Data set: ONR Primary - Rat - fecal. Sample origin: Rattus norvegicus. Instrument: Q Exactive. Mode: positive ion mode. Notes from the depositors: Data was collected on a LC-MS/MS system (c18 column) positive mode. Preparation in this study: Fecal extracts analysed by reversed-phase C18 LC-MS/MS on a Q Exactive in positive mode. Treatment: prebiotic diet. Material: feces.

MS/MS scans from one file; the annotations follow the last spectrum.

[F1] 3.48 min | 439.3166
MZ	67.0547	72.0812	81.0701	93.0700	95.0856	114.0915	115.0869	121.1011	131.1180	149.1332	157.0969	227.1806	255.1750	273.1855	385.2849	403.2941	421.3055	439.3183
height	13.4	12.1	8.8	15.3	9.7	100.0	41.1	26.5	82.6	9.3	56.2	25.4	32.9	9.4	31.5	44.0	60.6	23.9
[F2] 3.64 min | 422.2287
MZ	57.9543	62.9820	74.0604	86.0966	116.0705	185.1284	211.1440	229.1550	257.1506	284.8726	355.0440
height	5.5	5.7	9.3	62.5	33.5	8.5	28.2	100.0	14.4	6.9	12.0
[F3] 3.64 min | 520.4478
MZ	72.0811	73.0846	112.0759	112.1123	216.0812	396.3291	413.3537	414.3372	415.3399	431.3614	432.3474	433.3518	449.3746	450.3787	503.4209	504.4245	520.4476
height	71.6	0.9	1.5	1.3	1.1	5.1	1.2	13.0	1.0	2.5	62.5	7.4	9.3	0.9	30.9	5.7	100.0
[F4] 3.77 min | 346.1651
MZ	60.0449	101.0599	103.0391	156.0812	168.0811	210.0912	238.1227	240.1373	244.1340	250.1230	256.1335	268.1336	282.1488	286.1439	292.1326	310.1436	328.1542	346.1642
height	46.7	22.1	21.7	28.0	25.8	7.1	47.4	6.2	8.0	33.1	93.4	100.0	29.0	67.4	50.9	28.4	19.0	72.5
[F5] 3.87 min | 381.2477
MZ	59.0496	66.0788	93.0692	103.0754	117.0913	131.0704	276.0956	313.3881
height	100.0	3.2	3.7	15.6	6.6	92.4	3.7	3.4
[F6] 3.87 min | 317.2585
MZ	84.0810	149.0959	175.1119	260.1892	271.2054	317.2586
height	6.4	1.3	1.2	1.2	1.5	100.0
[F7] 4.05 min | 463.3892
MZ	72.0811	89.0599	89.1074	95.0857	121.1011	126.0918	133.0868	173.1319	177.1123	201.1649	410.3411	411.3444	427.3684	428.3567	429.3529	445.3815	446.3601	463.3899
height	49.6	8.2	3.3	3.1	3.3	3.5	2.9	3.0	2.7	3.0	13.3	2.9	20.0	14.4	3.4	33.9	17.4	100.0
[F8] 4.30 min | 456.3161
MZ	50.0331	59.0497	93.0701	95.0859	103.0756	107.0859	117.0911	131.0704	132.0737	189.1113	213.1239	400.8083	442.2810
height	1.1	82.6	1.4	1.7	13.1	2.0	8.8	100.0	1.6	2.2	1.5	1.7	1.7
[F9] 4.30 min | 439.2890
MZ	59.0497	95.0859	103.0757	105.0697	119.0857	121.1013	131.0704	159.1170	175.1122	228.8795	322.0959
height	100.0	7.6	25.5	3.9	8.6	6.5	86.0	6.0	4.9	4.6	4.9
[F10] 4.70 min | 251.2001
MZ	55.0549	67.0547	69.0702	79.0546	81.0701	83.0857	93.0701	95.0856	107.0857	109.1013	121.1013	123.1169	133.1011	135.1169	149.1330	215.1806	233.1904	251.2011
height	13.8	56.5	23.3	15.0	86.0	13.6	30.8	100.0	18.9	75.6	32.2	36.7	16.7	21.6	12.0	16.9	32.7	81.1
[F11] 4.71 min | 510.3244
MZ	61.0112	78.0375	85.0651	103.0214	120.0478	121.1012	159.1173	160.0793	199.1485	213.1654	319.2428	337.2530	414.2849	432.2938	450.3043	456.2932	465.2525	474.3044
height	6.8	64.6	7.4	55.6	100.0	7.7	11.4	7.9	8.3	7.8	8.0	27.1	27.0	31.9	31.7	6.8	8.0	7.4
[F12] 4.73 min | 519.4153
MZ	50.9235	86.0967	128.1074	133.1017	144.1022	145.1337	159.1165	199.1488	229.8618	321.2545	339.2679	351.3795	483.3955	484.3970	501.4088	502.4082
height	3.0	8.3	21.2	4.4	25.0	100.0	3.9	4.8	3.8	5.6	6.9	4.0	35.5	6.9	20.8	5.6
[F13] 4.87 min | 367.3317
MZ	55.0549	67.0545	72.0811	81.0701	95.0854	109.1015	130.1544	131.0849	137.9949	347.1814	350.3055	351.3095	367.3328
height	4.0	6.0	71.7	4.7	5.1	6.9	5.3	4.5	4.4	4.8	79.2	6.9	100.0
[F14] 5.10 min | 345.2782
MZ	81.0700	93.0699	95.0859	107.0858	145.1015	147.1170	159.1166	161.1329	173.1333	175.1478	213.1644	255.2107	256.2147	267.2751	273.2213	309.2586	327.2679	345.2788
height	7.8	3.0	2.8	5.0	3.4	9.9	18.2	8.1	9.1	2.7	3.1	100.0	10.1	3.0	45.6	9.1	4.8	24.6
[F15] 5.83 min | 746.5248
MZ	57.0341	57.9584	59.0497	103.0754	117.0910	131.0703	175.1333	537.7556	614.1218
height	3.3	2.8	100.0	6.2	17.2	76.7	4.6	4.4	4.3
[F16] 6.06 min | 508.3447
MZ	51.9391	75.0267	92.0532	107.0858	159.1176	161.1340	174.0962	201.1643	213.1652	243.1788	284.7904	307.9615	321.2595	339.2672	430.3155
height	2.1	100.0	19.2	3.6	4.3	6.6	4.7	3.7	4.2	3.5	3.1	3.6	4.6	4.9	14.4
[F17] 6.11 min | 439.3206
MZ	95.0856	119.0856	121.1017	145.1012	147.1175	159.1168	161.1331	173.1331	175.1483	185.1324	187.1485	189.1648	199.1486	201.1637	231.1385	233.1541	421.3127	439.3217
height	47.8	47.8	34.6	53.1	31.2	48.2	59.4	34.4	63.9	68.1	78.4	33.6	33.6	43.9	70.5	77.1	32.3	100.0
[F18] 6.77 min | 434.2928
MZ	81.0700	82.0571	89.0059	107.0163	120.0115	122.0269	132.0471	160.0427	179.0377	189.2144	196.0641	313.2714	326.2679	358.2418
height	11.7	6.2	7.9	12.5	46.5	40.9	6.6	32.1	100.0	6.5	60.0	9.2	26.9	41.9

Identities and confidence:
F1 (439.3166): Likely formula C24H42N2O5 ([M+H]+, ion C24H43N2O5+).
Peak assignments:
67.0547 C5H7+
72.0812 C4H10N+
81.0701 C6H9+
93.0700 C7H9+
95.0856 C7H11+
114.0915 C6H12NO+
115.0869 C5H11N2O+
121.1011 C9H13+
131.1180 C6H15N2O+
149.1332 C11H17+
157.0969 C7H13N2O2+
227.1806 C17H23+
385.2849 C24H37N2O2+ (loss of 3 H2O)
421.3055 C24H41N2O4+ (loss of H2O)
439.3183 C24H43N2O5+ (precursor)
F2 (422.2287): Likely formula C21H31N3O6 ([M+H]+, ion C21H32N3O6+).
Peak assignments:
74.0604 C3H8NO+
86.0966 C5H12N+
116.0705 C5H10NO2+
185.1284 C9H17N2O2+
211.1440 C11H19N2O2+
229.1550 C11H21N2O3+
257.1506 C12H21N2O4+
F3 (520.4478): Likely formula C31H57N3O3 ([M+H]+, ion C31H58N3O3+).
Peak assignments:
72.0811 C4H10N+
432.3474 C27H46NO3+ (loss of C4H12N2)
449.3746 C27H49N2O3+ (loss of C4H9N)
503.4209 C31H55N2O3+ (loss of NH3)
520.4476 C31H58N3O3+ (precursor)
Chance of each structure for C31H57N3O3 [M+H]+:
CC(CCC(=O)NCCCNCCCCN)C1CCC2C3CC(O)C4CC(O)CCC4(C)C3CCC12C (in silico): 13%
CC(CCC(=O)NCCCCNCCCN)C1CCC2C3CCC4CC(O)CCC4(C)C3CC(O)C12C (in silico): 6%
CC(CCC(=O)NCCCNCCCCN)C1CCC2C3C(O)CC4CC(O)CCC4(C)C3CCC12C (in silico): 3%
something else: 78%
F4 (346.1651): Likely formula C19H23NO5 ([M+H]+, ion C19H24NO5+).
Peak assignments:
60.0449 C2H6NO+
101.0599 C5H9O2+
103.0391 C4H7O3+
156.0812 C11H10N+
168.0811 C12H10N+
210.0912 C14H12NO+
238.1227 C16H16NO+
244.1340 C15H18NO2+
250.1230 C17H16NO+ (loss of C2H8O4)
256.1335 C16H18NO2+ (loss of C3H6O3)
268.1336 C17H18NO2+ (loss of C2H6O3)
282.1488 C18H20NO2+ (loss of CH2O2 + H2O)
286.1439 C17H20NO3+ (loss of C2H4O2)
292.1326 C19H18NO2+ (loss of 3 H2O)
310.1436 C19H20NO3+ (loss of 2 H2O)
328.1542 C19H22NO4+ (loss of H2O)
346.1642 C19H24NO5+ (precursor)
F5 (381.2477): Likely formula C18H36O8 ([M+H]+, ion C18H37O8+).
Peak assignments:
59.0496 C3H7O+
103.0754 C5H11O2+
117.0913 C6H13O2+
131.0704 C6H11O3+
Chance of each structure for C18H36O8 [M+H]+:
CC(O)COC(C)COC(C)COC(C)COC(C)COC(C)C(=O)O (in silico): 18%
CC(O)COC(C)COC(C)COC(C)C(=O)OC(C)COC(C)CO: 5%
CC(O)COC(C)COC(C)COC(C)COC(C)COCCC(=O)O: 3%
something else: 74%
F6 (317.2585): The ion is C20H33N2O+.
Peak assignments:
84.0810 C5H10N+
149.0959 C10H13O+
175.1119 C12H15O+
260.1892 C16H24N2O+•
271.2054 C19H27O+ (loss of CH6N2)
317.2586 C20H33N2O+ (precursor)
F7 (463.3892): Likely formula C28H50N2O3 ([M+H]+, ion C28H51N2O3+). Class: Steroids and steroid derivatives.
Peak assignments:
72.0811 C4H10N+
89.1074 C4H13N2+
95.0857 C7H11+
121.1011 C9H13+
126.0918 C7H12NO+
173.1319 C13H17+
201.1649 C15H21+
410.3411 C28H44NO+ (loss of 2 H2O + NH3)
427.3684 C28H47N2O+ (loss of 2 H2O)
463.3899 C28H51N2O3+ (precursor)
F8 (456.3161): Likely formula C21H42O9 ([M+NH4]+, ion C21H46NO9+). Class: Organooxygen compounds.
Peak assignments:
59.0497 C3H7O+
103.0756 C5H11O2+
117.0911 C6H13O2+
131.0704 C6H11O3+
Chance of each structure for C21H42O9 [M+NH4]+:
CC(O)COC(C)COC(C)COC(C)COC(C)COC(C)COC(C)C(=O)O (in silico): 15%
CC(O)COC(C)COC(C)COC(C)COC(C)COC(C)COCCC(=O)O: 5%
something else: 80%
F9 (439.2890): Likely formula C21H42O9 ([M+H]+, ion C21H43O9+). Class: Organooxygen compounds.
Peak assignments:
59.0497 C3H7O+
95.0859 C7H11+
103.0757 C5H11O2+
119.0857 C9H11+
121.1013 C9H13+
131.0704 C6H11O3+
159.1170 C12H15+
175.1122 C12H15O+
Chance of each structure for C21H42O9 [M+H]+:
CC(O)COC(C)COC(C)COC(C)COC(C)COC(C)COC(C)C(=O)O (in silico): 17%
CC(O)COC(C)COC(C)COC(C)COC(C)COC(C)COCCC(=O)O: 8%
something else: 75%
F10 (251.2001): The ion is C16H27O2+.
Peak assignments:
55.0549 C4H7+
67.0547 C5H7+
69.0702 C5H9+
79.0546 C6H7+
81.0701 C6H9+
83.0857 C6H11+
93.0701 C7H9+
95.0856 C7H11+
107.0857 C8H11+
109.1013 C8H13+
121.1013 C9H13+
123.1169 C9H15+
133.1011 C10H13+
135.1169 C10H15+
149.1330 C11H17+
215.1806 C16H23+ (loss of 2 H2O)
233.1904 C16H25O+ (loss of H2O)
251.2011 C16H27O2+ (precursor)
F11 (510.3244): Likely formula C28H47NO5S ([M+H]+, ion C28H48NO5S+). Class: Steroids and steroid derivatives.
Peak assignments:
61.0112 C2H5S+
78.0375 C2H8NS+
85.0651 C5H9O+
103.0214 C4H7OS+
120.0478 C4H10NOS+
121.1012 C9H13+
159.1173 C12H15+
160.0793 C7H14NOS+
199.1485 C15H19+
432.2938 C26H42NO2S+ (loss of C2H6O3)
450.3043 C26H44NO3S+ (loss of C2H4O2)
456.2932 C28H42NO2S+ (loss of 3 H2O)
474.3044 C28H44NO3S+ (loss of 2 H2O)
Chance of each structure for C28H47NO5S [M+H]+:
CC(=O)SCCNC(=O)CCC(C)C1CCC2C3C(O)C(O)C4CC(O)CCC4(C)C3CCC12C (in silico): 15%
CC(=O)NCCSC(=O)CCC(C)C1CCC2C3C(O)C(O)C4CC(O)CCC4(C)C3CCC12C (in silico): 5%
something else: 80%
F12 (519.4153): Likely formula C31H54N2O4 ([M+H]+, ion C31H55N2O4+).
Peak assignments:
86.0967 C5H12N+
128.1074 C7H14NO+
133.1017 C10H13+
144.1022 C7H14NO2+
145.1337 C7H17N2O+
199.1488 C15H19+
321.2545 C19H33N2O2+
483.3955 C31H51N2O2+ (loss of 2 H2O)
Chance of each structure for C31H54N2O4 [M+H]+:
CC(=O)NCCCCCNC(=O)CCC(C)C1CCC2C3CCC4CC(O)CCC4(C)C3CC(O)C12C (in silico): 20%
CC(=O)NCCCCCNC(=O)CCC(C)C1CCC2C3CC(O)C4CC(O)CCC4(C)C3CCC12C (in silico): 4%
something else: 76%
F13 (367.3317): The ion is C22H43N2O2+.
Peak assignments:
55.0549 C4H7+
67.0545 C5H7+
72.0811 C4H10N+
81.0701 C6H9+
95.0854 C7H11+
109.1015 C8H13+
131.0849 C10H11+
350.3055 C22H40NO2+ (loss of NH3)
367.3328 C22H43N2O2+ (precursor)
F14 (345.2782): The ion is C23H37O2+.
Peak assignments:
81.0700 C6H9+
107.0858 C8H11+
147.1170 C11H15+
159.1166 C12H15+
161.1329 C12H17+
173.1333 C13H17+
255.2107 C19H27+ (loss of C4H10O2)
273.2213 C19H29O+ (loss of C4H8O)
309.2586 C23H33+ (loss of 2 H2O)
327.2679 C23H35O+ (loss of H2O)
345.2788 C23H37O2+ (precursor)
F15 (746.5248): Likely formula C36H72O14 ([M+NH4]+, ion C36H76NO14+). Class: Organooxygen compounds.
Peak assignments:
59.0497 C3H7O+
103.0754 C5H11O2+
117.0910 C6H13O2+
131.0703 C6H11O3+
175.1333 C9H19O3+
Chance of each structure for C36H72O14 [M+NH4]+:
CC(O)COC(C)COC(C)COC(C)COC(C)COC(C)COC(C)COC(C)COC(C)COC(C)COC(C)COCCC(=O)O: 16%
something else: 84%
F16 (508.3447): Likely formula C29H49NO4S ([M+H]+, ion C29H50NO4S+). Class: Steroids and steroid derivatives.
Peak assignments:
75.0267 C3H7S+
92.0532 C3H10NS+
159.1176 C12H15+
339.2672 C24H35O+
430.3155 C27H44NOS+ (loss of C2H6O3)
Chance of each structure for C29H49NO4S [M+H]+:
CSCCNC(=O)CCC(C)C1CCC2C3C(OC(C)=O)CC4CC(O)CCC4(C)C3CCC12C (in silico): 12%
CSCCNC(=O)CCC(C)C1CCC2C3C(O)CC4CC(OC(C)=O)CCC4(C)C3CCC12C (in silico): 6%
something else: 82%
F17 (439.3206): The ion is C29H43O3+.
Peak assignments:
95.0856 C7H11+
119.0856 C9H11+
121.1017 C9H13+
145.1012 C11H13+
147.1175 C11H15+
159.1168 C12H15+
161.1331 C12H17+
173.1331 C13H17+
175.1483 C13H19+
185.1324 C14H17+
187.1485 C14H19+
189.1648 C14H21+
199.1486 C15H19+
201.1637 C15H21+
231.1385 C15H19O2+
233.1541 C15H21O2+
439.3217 C29H43O3+ (precursor)
F18 (434.2928): Likely formula C22H43NO5S ([M+H]+, ion C22H44NO5S+).
Peak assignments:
81.0700 C6H9+
89.0059 C3H5OS+
107.0163 C3H7O2S+
120.0115 C3H6NO2S+
122.0269 C3H8NO2S+
132.0471 C5H10NOS+
160.0427 C6H10NO2S+
179.0377 C6H11O4S+
196.0641 C6H14NO4S+
326.2679 C19H36NO3+
358.2418 C19H36NO3S+ (loss of C3H8O2)
Chance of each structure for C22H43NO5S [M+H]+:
CCCCCCCCCCCCCCCC(=O)NC(CSCC(O)CO)C(=O)O: 50%
CCCCCCCCCCCCCCCC(=O)NC(CSC(CO)CO)C(=O)O: 9%
something else: 41%
